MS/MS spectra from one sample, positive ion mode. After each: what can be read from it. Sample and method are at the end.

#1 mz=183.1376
strong (>30%): 71.013 [C3H3O2+] 183.138 [precursor]
medium (5-30%): 55.055 [C4H7+] 57.070 [C4H9+] 67.054 [C5H7+] 68.997 [C3HO2+] 69.070 [C5H9+] 71.049 [C4H7O+] 81.033 [C5H5O+] 81.070 [C6H9+] 93.070 [C7H9+ (loss of C4H10O2)] 95.085 [C7H11+ (loss of C4H8O2)] 97.065 [C6H9O+ (loss of C5H10O)] 99.044 [C5H7O2+ (loss of C6H12)] 113.060 [C6H9O2+ (loss of C5H10)] 118.967 123.080 127.075 [C7H11O2+ (loss of C4H8)]
Interpretation: Ion formula C11H19O2+; adduct and structure open. Estimated probability 1.00. RT = 6.9 min

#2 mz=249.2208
strong (>30%): 67.055 [C5H7+] 69.070 [C5H9+] 81.034 [C5H5O+] 81.070 [C6H9+] 95.049 [C6H7O+] 95.085 [C7H11+] 151.112 [C10H15O+ (loss of C7H14)] 249.221 [precursor]
medium (5-30%): 55.055 [C4H7+] 79.054 [C6H7+] 93.070 [C7H9+] 105.070 [C8H9+] 107.086 [C8H11+] 109.101 [C8H13+] 121.101 133.101 [C10H13+] 165.127 [C11H17O+ (loss of C6H12)] 231.210 [C17H27+ (loss of H2O)]
Interpretation: Ion formula C17H29O+; adduct and structure open. Estimated probability 1.00. RT = 6.6 min

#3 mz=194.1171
strong (>30%): 135.044 [C8H7O2+ (loss of C3H9N)] 194.117 [precursor]
medium (5-30%): 58.066 [C3H8N+] 81.070 [C6H9+] 95.085 [C7H11+ (loss of C4H5NO2)] 107.085 [C8H11+ (loss of C3H5NO2)] 111.969 119.085 [C9H11+ (loss of C2H5NO2)] 130.966 133.101 [C10H13+ (loss of CH3NO2)] 148.977
weak (<5%): 67.054 [C5H7+] 93.070 [C7H9+] 112.967 121.101 135.080 135.117 [C10H15+ (loss of CHNO2)] 149.096 [C10H13O+ (loss of CH3NO)]
Interpretation: Ion formula C11H16NO2+; adduct and structure open. Estimated probability 1.00. RT = 7.7 min.
Candidates for C11H16NO2 [M]+, with the chance of each: 0.30 (4-carboxyphenyl)methyl-trimethylazanium, C[N+](C)(C)Cc1ccc(C(=O)O)cc1; 0.70 other

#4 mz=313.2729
strong (>30%): 57.070 [C4H9+] 71.086 [C5H11+] 81.070 [C6H9+] 85.101 [C6H13+] 95.085 [C7H11+] 313.273 [precursor]
medium (5-30%): 55.055 [C4H7+] 57.034 [C3H5O+] 67.054 [C5H7+] 69.070 [C5H9+] 83.086 [C6H11+] 93.070 [C7H9+] 97.101 [C7H13+] 99.080 [C6H11O+] 107.085 [C8H11+] 109.101 [C8H13+] 129.054 [C6H9O3+] 257.246 [C16H33O2+ (loss of C3H4O)]
Interpretation: Ion formula C19H37O3+; adduct and structure open. Class: Glycerolipids. Estimated probability 1.00. RT = 6.1 min

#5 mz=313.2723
strong (>30%): 57.070 [C4H9+] 67.054 [C5H7+] 71.086 [C5H11+] 81.070 [C6H9+] 83.086 [C6H11+] 85.101 [C6H13+] 95.085 [C7H11+] 109.101 [C8H13+] 313.272 [precursor]
medium (5-30%): 55.055 [C4H7+] 57.034 [C3H5O+] 69.070 [C5H9+] 85.065 [C5H9O+] 95.049 [C6H7O+] 97.101 [C7H13+] 113.096 [C7H13O+] 127.111 [C8H15O+] 253.194
Interpretation: Ion formula C19H37O3+; adduct and structure open. Estimated probability 1.00. RT = 6.7 min

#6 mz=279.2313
strong (>30%): 57.070 [C4H9+] 67.055 [C5H7+] 69.070 [C5H9+] 81.070 [C6H9+] 83.086 [C6H11+] 95.085 [C7H11+] 107.086 [C8H11+] 109.101 [C8H13+] 123.117 [C9H15+] 135.117 [C10H15+] 279.232 [precursor]
medium (5-30%): 55.055 [C4H7+] 71.086 [C5H11+] 79.054 [C6H7+] 93.070 [C7H9+] 121.101 163.111 [C11H15O+] 204.044
Interpretation: Ion formula C18H31O2+; adduct and structure open. Class: Fatty Acyls. Estimated probability 1.00. RT = 7.2 min

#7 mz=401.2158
strong (>30%): 55.055 [C4H7+] 83.086 [C6H11+] 97.101 [C7H13+] 111.080 [C7H11O+] 125.096 175.096 [C8H15O4+] 189.112 [C9H17O4+] 401.217 [precursor]
medium (5-30%): 67.055 [C5H7+] 69.070 [C5H9+] 93.070 [C7H9+] 107.086 [C8H11+] 129.091 [C7H13O2+] 139.075 [C8H11O2+] 157.086 [C8H13O3+] 171.101 [C9H15O3+] 213.112 [C11H17O4+] 227.127 [C12H19O4+]
Interpretation: Best ion formula, uncertain: C20H33O8+. Estimated probability 0.70. RT = 6.6 min

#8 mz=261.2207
strong (>30%): 79.054 [C6H7+] 81.070 [C6H9+] 93.070 [C7H9+] 95.086 [C7H11+] 107.085 [C8H11+] 121.101 131.085 [C10H11+] 133.101 [C10H13+] 135.117 [C10H15+] 145.101 [C11H13+] 147.116 [C11H15+] 149.132 [C11H17+] 243.211 [C18H27+ (loss of H2O)] 261.221 [precursor]
medium (5-30%): 67.054 [C5H7+] 91.054 [C7H7+] 105.070 [C8H9+] 173.133 [C13H17+ (loss of C5H12O)]
Interpretation: Ion formula C18H29O+; adduct and structure open. Estimated probability 1.00. RT = 5.9 min

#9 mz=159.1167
strong (>30%): 131.085 [C10H11+ (loss of C2H4)] 159.117 [precursor]
medium (5-30%): 91.054 [C7H7+ (loss of C5H8)] 105.070 [C8H9+ (loss of C4H6)] 117.070 [C9H9+ (loss of C3H6)] 117.959 144.094 [C11H12+•]
weak (<5%): 67.054 [C5H7+ (loss of C7H8)] 76.933 95.085 [C7H11+ (loss of C5H4)] 102.091 119.085 [C9H11+ (loss of C3H4)] 129.070 [C10H9+ (loss of C2H6)] 130.077 135.970 141.069 144.057 157.101
Interpretation: Ion formula C12H15+; adduct and structure open. Estimated probability 1.00. RT = 5.7 min

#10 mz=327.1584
strong (>30%): 137.060 [C8H9O2+] 151.075 [C9H11O2+] 163.075 [C10H11O2+]
medium (5-30%): 95.085 [C7H11+] 109.101 [C8H13+] 121.065 [C8H9O+] 131.049 [C9H7O+] 133.065 [C9H9O+] 145.065 [C10H9O+] 189.091 [C12H13O2+] 203.106 [C13H15O2+] 263.106 [C18H15O2+ (loss of C2H8O2)] 295.132 [C19H19O3+ (loss of CH4O)] 327.159 [precursor]
weak (<5%): 138.063 157.065 171.080 [C12H11O+] 175.075 [C11H11O2+]
Interpretation: Ion formula C20H23O4+; adduct and structure open. Estimated probability 1.00. RT = 5.6 min

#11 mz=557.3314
strong (>30%): 97.101 [C7H13+] 125.096 189.112 [C9H17O4+] 227.128 [C12H19O4+]
medium (5-30%): 55.055 [C4H7+] 57.070 [C4H9+] 67.054 [C5H7+] 79.054 [C6H7+] 81.070 [C6H9+] 83.086 [C6H11+] 93.070 [C7H9+] 95.085 [C7H11+] 107.085 [C8H11+] 123.080 135.080 153.091 [C9H13O2+] 171.101 [C9H15O3+] 369.227 [C20H33O6+]
Interpretation: Ion formula C29H49O10+; adduct and structure open. Estimated probability 0.91. RT = 6.7 min

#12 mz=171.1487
strong (>30%): 72.045 [C3H6NO+ (loss of C6H13N)] 83.085 [C6H11+ (loss of C3H8N2O)] 89.071 [C3H9N2O+ (loss of C6H10)] 148.977 171.149 [precursor]
medium (5-30%): 55.055 [C4H7+] 72.937 97.101 [C7H13+ (loss of C2H6N2O)] 107.086 [C8H11+ (loss of CH8N2O)] 116.972 125.961 130.966 143.086 147.946 156.093
weak (<5%): 69.070 [C5H9+] 90.948 98.961
Interpretation: Likely formula C9H18N2O ([M+H]+, ion C9H19N2O+). Estimated probability 0.95. RT = 7.8 min.
Candidates for C9H18N2O [M+H]+, with the chance of each: 0.50 3-Cyclohexyl-1,1-dimethylurea, CN(C)C(=O)NC1CCCCC1; 0.50 other

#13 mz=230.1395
strong (>30%): 230.140 [precursor]
medium (5-30%): 124.087 [C6H10N3+] 148.087 [C8H10N3+ (loss of C4H6N2)]
weak (<5%): 57.990 107.061 [C6H7N2+] 149.082 [C7H9N4+ (loss of C5H7N)] 176.986 189.114 [C10H13N4+ (loss of C2H3N)] 221.843
Interpretation: Ion formula C12H16N5+; adduct and structure open. Class: Diazines. Estimated probability 1.00. RT = 8.4 min

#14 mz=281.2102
strong (>30%): 57.070 [C4H9+] 69.070 [C5H9+] 71.086 [C5H11+] 81.070 [C6H9+] 83.086 [C6H11+] 95.085 [C7H11+] 181.122 281.212 [precursor]
medium (5-30%): 55.055 [C4H7+] 67.054 [C5H7+] 93.070 [C7H9+] 99.080 [C6H11O+] 107.085 [C8H11+] 109.101 [C8H13+] 123.080 133.101 [C10H13+] 151.112 [C10H15O+] 263.201 [C17H27O2+ (loss of H2O)]
Interpretation: Level 3: related to FA 18:3;O, with -CH2 (-14.0157 Da). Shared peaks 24, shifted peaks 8. Likely C17H28O3, observed as [M+H]+. The scaffold is a hypothesis. RT = 6.6 min

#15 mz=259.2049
strong (>30%): 161.133 [C12H17+ (loss of C6H10O)] 241.195 [C18H25+ (loss of H2O)] 259.205 [precursor]
medium (5-30%): 81.070 [C6H9+] 95.085 [C7H11+] 105.070 [C8H9+] 119.085 [C9H11+] 131.085 [C10H11+] 133.101 [C10H13+] 143.085 [C11H11+] 147.116 [C11H15+] 157.101 [C12H13+] 159.117 [C12H15+] 171.117 [C13H15+ (loss of C5H12O)] 173.132 [C13H17+ (loss of C5H10O)] 185.132 [C14H17+ (loss of C4H10O)] 189.126 [C13H17O+ (loss of C5H10)] 199.148 [C15H19+ (loss of C3H8O)]
Interpretation: Ion formula C18H27O+; adduct and structure open. Class: Fatty Acyls. Estimated probability 1.00. RT = 6.5 min

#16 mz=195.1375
strong (>30%): 67.055 [C5H7+] 79.054 [C6H7+] 81.070 [C6H9+] 91.054 [C7H7+] 93.070 [C7H9+] 95.085 [C7H11+] 107.085 [C8H11+ (loss of C4H8O2)] 113.964 121.101 131.085 [C10H11+ (loss of C2H8O2)] 133.101 [C10H13+ (loss of C2H6O2)] 135.044 135.080 135.117 [C10H15+ (loss of C2H4O2)] 149.096 [C10H13O+ (loss of C2H6O)] 149.132 [C11H17+ (loss of CH2O2)] 177.128 [C12H17O+ (loss of H2O)] 195.138 [precursor]
Interpretation: Ion formula C12H19O2+; adduct and structure open. Estimated probability 1.00. RT = 5.4 min

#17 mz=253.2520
strong (>30%): 57.070 [C4H9+] 67.054 [C5H7+] 69.070 [C5H9+] 71.086 [C5H11+] 81.070 [C6H9+] 83.086 [C6H11+] 85.065 [C5H9O+] 85.101 [C6H13+] 95.086 [C7H11+] 97.101 [C7H13+] 99.080 [C6H11O+] 109.101 [C8H13+] 113.096 [C7H13O+] 123.116 [C9H15+] 253.252 [precursor]
medium (5-30%): 55.055 [C4H7+] 71.049 [C4H7O+] 133.101
Interpretation: Ion formula C17H33O+; adduct and structure open. Estimated probability 0.98. RT = 7.1 min

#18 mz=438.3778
strong (>30%): 57.070 [C4H9+] 71.086 [C5H11+] 89.060 133.086 239.149 [C10H23O6+]
medium (5-30%): 67.054 [C5H7+] 69.070 [C5H9+] 81.070 [C6H9+] 83.086 [C6H11+] 85.101 [C6H13+] 93.070 [C7H9+] 95.086 [C7H11+] 109.101 [C8H13+] 121.101 135.117 [C10H15+] 183.138 [C11H19O2+] 279.231 421.352 [C23H49O6+ (loss of NH3)]
Interpretation: Likely formula C23H48O6 ([M+NH4]+, ion C23H52NO6+). Class: Organooxygen compounds. Estimated probability 0.96. RT = 7.1 min.
Candidates for C23H48O6 [M+NH4]+, with the chance of each: 0.29 2-[2-[2-[2-(2-tridecoxyethoxy)ethoxy]ethoxy]ethoxy]ethanol, CCCCCCCCCCCCCOCCOCCOCCOCCOCCO; 0.71 other

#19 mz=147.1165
strong (>30%): 105.070 [C8H9+ (loss of C3H6)] 119.085 [C9H11+ (loss of C2H4)] 123.964 147.117 [precursor]
medium (5-30%): 64.927 79.054 [C6H7+ (loss of C5H8)] 91.054 [C7H7+ (loss of C4H8)]
weak (<5%): 55.055 67.054 105.954 117.070 [C9H9+ (loss of C2H6)] 119.049 119.985 120.089 129.070 130.029 145.101
Interpretation: Ion formula C11H15+; adduct and structure open. May be an in-source fragment. Estimated probability 1.00. RT = 7.1 min

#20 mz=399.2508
strong (>30%): 55.055 [C4H7+] 57.070 [C4H9+ (*CCCC)] 83.086 [C6H11+] 101.096 [C6H13O+ (*CCOCCCC)] 199.073 [C6H16O5P+]
medium (5-30%): 59.050 [C3H7O+] 67.054 [C5H7+] 81.070 [C6H9+] 95.085 [C7H11+] 97.101 [C7H13+] 98.984 [H4O4P+] 109.101 [C8H13+] 125.000 [C2H6O4P+] 125.096 143.010 [C2H8O5P+] 189.112 [C9H17O4+] 227.127 299.161 [C12H28O6P+ (*OP(=O)(OCCOCCCC)OCCOCCCC)]
Interpretation: Tri(butoxyethyl)phosphate, CCCCOCCOP(=O)(OCCOCCCC)OCCOCCCC; C18H39O7P, [M+H]+. No standard was run. Class: Organic phosphoric acids and derivatives. Estimated probability 0.93. RT = 6.6 min.
Candidates for C18H39O7P [M+H]+, with the chance of each: 0.93 Tri(butoxyethyl)phosphate, CCCCOCCOP(=O)(OCCOCCCC)OCCOCCCC; 0.07 other

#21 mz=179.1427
strong (>30%): 67.055 [C5H7+] 79.054 [C6H7+] 81.070 [C6H9+ (loss of C6H10O)] 91.054 [C7H7+ (loss of C5H12O)] 93.070 [C7H9+ (loss of C5H10O)] 95.085 [C7H11+ (loss of C5H8O)] 119.085 [C9H11+ (loss of C3H8O)] 133.101 [C10H13+ (loss of C2H6O)] 179.143 [precursor]
medium (5-30%): 81.034 [C5H5O+ (loss of C7H14)] 83.049 [C5H7O+ (loss of C7H12)] 95.049 [C6H7O+ (loss of C6H12)] 97.065 [C6H9O+ (loss of C6H10)] 105.070 [C8H9+ (loss of C4H10O)] 107.086 [C8H11+ (loss of C4H8O)] 109.101 [C8H13+ (loss of C4H6O)] 156.969 161.132 [C12H17+ (loss of H2O)]
Interpretation: Ion formula C12H19O+; adduct and structure open. Estimated probability 1.00. RT = 6.5 min

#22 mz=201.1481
strong (>30%): 57.070 [C4H9+] 127.112 [C8H15O+ (loss of C3H6O2)] 201.148 [precursor]
medium (5-30%): 57.034 [C3H5O+] 67.054 [C5H7+] 81.070 [C6H9+] 89.060 95.086 [C7H11+] 109.101 [C8H13+ (loss of C3H8O3)] 145.102 145.122 [C8H17O2+ (loss of C3H4O)] 159.116
weak (<5%): 69.070 103.075 105.070 131.086 [C10H11+ (loss of CH10O3)] 159.081 173.097
Interpretation: Ion formula C11H21O3+; adduct and structure open. Estimated probability 1.00. RT = 7.1 min

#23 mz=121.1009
strong (>30%): 79.054 [C6H7+ (loss of C3H6)] 91.054 [C7H7+ (loss of C2H6)] 93.070 [C7H9+ (loss of C2H4)] 105.070 [C8H9+ (loss of CH4)] 121.101
medium (5-30%): 53.039 [C4H5+ (loss of C5H8)] 70.942 71.941 92.058 95.049 119.085
weak (<5%): 55.055 67.055 [C5H7+ (loss of C4H6)] 88.952 94.073 95.060 103.054
Interpretation: Ion formula C9H13+; adduct and structure open. Estimated probability 1.00. RT = 7.5 min

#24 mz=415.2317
strong (>30%): 97.101 [C7H13+] 125.096 189.112 [C9H17O4+]
medium (5-30%): 55.055 [C4H7+] 67.055 [C5H7+] 69.034 [C4H5O+] 79.054 [C6H7+] 81.070 [C6H9+] 83.086 [C6H11+] 93.070 [C7H9+] 107.085 [C8H11+] 135.080 143.107 [C8H15O2+] 153.091 [C9H13O2+] 171.101 [C9H15O3+] 227.128 [C12H19O4+] 397.223 [C21H33O7+ (loss of H2O)] 415.232 [precursor]
Interpretation: Ion formula C21H35O8+; adduct and structure open. Estimated probability 0.94. RT = 5.5 min

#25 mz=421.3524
strong (>30%): 57.070 [C4H9+] 71.086 [C5H11+] 85.101 [C6H13+] 89.060 133.086
medium (5-30%): 67.055 [C5H7+] 69.070 [C5H9+] 81.070 [C6H9+] 83.086 [C6H11+] 95.086 [C7H11+] 97.065 [C6H9O+] 97.101 [C7H13+] 107.086 [C8H11+] 109.101 [C8H13+] 125.060 [C7H9O2+] 135.117 [C10H15+] 177.112 239.149 [C10H23O6+]
Interpretation: Likely formula C23H48O6 ([M+H]+, ion C23H49O6+). Estimated probability 0.95. RT = 7.1 min.
Candidates for C23H48O6 [M+H]+, with the chance of each: 0.30 2-[2-[2-[2-(2-tridecoxyethoxy)ethoxy]ethoxy]ethoxy]ethanol, CCCCCCCCCCCCCOCCOCCOCCOCCOCCO; 0.70 other

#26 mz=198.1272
strong (>30%): 91.054 [C7H7+] 115.964
medium (5-30%): 74.097 74.938 133.974 198.127 [precursor]
weak (<5%): 100.075 181.101 [C14H13+ (loss of NH3)]
Interpretation: Ion formula C14H16N+; adduct and structure open. Class: Benzene and substituted derivatives. Estimated probability 0.97. RT = 8.7 min

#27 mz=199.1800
strong (>30%): 74.097 [C4H12N+] 91.054 [C7H7+] 199.180 [precursor]
medium (5-30%): 100.076 [C5H10NO+ (loss of C6H13N)] 117.959 135.970
weak (<5%): 50.045 92.058
Interpretation: Likely formula C11H22N2O ([M+H]+, ion C11H23N2O+). Class: Organic carbonic acids and derivatives. Estimated probability 0.94. RT = 8.6 min.
Candidates for C11H22N2O [M+H]+, with the chance of each: 0.38 3-cyclohexyl-1,1-diethylurea, CCN(CC)C(=O)NC1CCCCC1; 0.62 other

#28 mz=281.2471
strong (>30%): 55.055 [C4H7+] 57.070 [C4H9+] 67.054 [C5H7+] 69.070 [C5H9+] 71.086 [C5H11+] 81.070 [C6H9+] 83.086 [C6H11+] 93.070 [C7H9+] 95.085 [C7H11+] 97.101 [C7H13+] 99.080 [C6H11O+] 105.070 [C8H9+] 109.101 [C8H13+] 133.101 [C10H13+] 181.122 [C11H17O2+] 263.200
medium (5-30%): 119.086 [C9H11+] 151.112 [C10H15O+]
Interpretation: Ion formula C18H33O2+; adduct and structure open. Estimated probability 1.00. RT = 6.7 min.
Candidates for C18H34O3 [M+H-H2O]+, with the chance of each: 0.30 10-Oxooctadecanoic acid, CCCCCCCCC(=O)CCCCCCCCC(=O)O; 0.03 FA 18:1+1O, CCCCCCCCC1OC1CCCCCCCC(=O)O; 0.67 other

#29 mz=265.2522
strong (>30%): 55.055 [C4H7+] 57.070 [C4H9+] 67.054 [C5H7+] 69.070 [C5H9+] 71.086 [C5H11+] 81.070 [C6H9+] 83.086 [C6H11+] 93.070 [C7H9+] 95.085 [C7H11+] 97.101 [C7H13+] 107.085 [C8H11+] 109.101 [C8H13+] 121.101 135.117 [C10H15+] 247.242 [C18H31+ (loss of H2O)] 265.252 [precursor]
medium (5-30%): 111.117 [C8H15+] 123.117 [C9H15+]
Interpretation: Lipid FA 18:1 (C18H34O2, [M+H-H2O]+), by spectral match. RT = 6.8 min

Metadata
Organism: Homo sapiens
Acquired on: Q Exactive
Preparation in this study: Stool extracted with ethanol-water (9:1); reverse-phase C18 LC-MS/MS on a Q Exactive, positive electrospray mode, 5 uL injection.
This injection: method: C18 reverse phase, positive mode, Q Exactive; extract: ethanol-water (9:1); material: stool; treatment: sleep restriction/sleep loss; time: visit 1
Study: ONR Primary - Stool
Accession: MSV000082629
